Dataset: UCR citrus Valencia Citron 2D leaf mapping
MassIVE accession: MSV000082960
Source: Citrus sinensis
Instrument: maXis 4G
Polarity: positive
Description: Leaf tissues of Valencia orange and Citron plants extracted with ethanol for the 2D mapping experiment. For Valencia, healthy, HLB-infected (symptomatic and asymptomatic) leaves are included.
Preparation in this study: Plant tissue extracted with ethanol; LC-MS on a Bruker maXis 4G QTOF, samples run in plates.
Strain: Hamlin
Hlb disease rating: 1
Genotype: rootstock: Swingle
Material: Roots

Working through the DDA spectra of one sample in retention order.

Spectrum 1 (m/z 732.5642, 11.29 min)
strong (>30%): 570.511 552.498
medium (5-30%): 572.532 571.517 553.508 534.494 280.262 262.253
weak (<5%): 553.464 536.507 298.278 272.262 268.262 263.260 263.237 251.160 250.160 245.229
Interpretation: Likely formula C40H77NO10 ([M+H]+, ion C40H78NO10+). Likely class: Sphingolipids.
Peak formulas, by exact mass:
- 245.229 = C18H29+
- 262.253 = C18H32N+
- 280.262 = C18H34NO+
- 298.278 = C18H36NO2+
- 534.494 = C34H64NO3+ (loss of C6H14O7)
- 552.498 = C34H66NO4+ (loss of C6H12O6)
- 570.511 = C34H68NO5+ (loss of C6H10O5)
- 572.532 = C34H70NO5+ (loss of C6H8O5)

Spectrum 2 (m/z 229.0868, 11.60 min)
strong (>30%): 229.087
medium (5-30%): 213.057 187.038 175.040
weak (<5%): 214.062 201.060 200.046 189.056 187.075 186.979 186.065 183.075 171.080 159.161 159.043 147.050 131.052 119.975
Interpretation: Ion formula C14H13O3+; adduct and structure open.
Peak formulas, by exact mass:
- 159.043 = C10H7O2+ (loss of C4H6O)
- 171.080 = C12H11O+ (loss of C2H2O2)
- 175.040 = C10H7O3+ (loss of C4H6)
- 187.038 = C11H7O3+ (loss of C3H6)
- 187.075 = C12H11O2+ (loss of C2H2O)
- 189.056 = C11H9O3+ (loss of C3H4)
- 213.057 = C13H9O3+ (loss of CH4)
- 229.087 = C14H13O3+ precursor

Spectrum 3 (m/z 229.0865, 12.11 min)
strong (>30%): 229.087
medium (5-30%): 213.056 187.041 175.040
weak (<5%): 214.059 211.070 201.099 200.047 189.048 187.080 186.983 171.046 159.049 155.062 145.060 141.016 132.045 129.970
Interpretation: Ion formula C14H13O3+; adduct and structure open.
Peak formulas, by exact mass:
- 171.046 = C11H7O2+ (loss of C3H6O)
- 175.040 = C10H7O3+ (loss of C4H6)
- 187.041 = C11H7O3+ (loss of C3H6)
- 213.056 = C13H9O3+ (loss of CH4)
- 229.087 = C14H13O3+ precursor

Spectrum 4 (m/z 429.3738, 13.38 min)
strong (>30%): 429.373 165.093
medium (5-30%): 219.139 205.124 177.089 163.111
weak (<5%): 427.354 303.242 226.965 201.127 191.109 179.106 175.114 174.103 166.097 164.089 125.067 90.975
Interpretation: Ion formula C29H49O2+; adduct and structure open.
Peak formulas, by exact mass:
- 163.111 = C11H15O+
- 165.093 = C10H13O2+
- 179.106 = C11H15O2+
- 201.127 = C14H17O+
- 205.124 = C13H17O2+
- 219.139 = C14H19O2+
- 429.373 = C29H49O2+ precursor

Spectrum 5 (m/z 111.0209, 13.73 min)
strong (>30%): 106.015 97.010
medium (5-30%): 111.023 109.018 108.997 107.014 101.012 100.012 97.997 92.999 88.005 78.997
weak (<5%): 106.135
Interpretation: No annotation.

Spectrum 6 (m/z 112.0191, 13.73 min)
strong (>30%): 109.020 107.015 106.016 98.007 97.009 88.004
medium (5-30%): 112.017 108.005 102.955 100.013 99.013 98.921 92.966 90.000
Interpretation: Unassigned.

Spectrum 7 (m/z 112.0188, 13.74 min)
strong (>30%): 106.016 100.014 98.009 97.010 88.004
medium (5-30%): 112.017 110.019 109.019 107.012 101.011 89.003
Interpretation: Unknown.

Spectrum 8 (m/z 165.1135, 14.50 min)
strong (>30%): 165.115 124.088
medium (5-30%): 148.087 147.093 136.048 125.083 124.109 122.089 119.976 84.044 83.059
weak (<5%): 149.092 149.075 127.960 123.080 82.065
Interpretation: Ion formula C8H13N4+; adduct and structure open.
Peak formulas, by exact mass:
- 82.065 = C5H8N+ (loss of C3H5N3)
- 83.059 = C4H7N2+ (loss of C4H6N2)
- 124.088 = C6H10N3+ (loss of C2H3N)
- 125.083 = C5H9N4+ (loss of C3H4)
- 148.087 = C8H10N3+ (loss of NH3)
- 165.115 = C8H13N4+ precursor

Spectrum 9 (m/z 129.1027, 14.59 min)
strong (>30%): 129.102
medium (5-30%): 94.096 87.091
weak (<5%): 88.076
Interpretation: Likely formula C6H12N2O ([M+H]+, ion C6H13N2O+).
Chance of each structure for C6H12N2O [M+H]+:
- 1-Acetylpiperazine, CC(=O)N1CCNCC1: 28%
- N-[2-(aziridin-1-yl)ethyl]acetamide, CC(=O)NCCN1CC1: 3%
- other: 69%
Peak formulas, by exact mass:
- 87.091 = C4H11N2+ (loss of C2H2O)
- 88.076 = C4H10NO+ (loss of C2H3N)
- 129.102 = C6H13N2O+ precursor
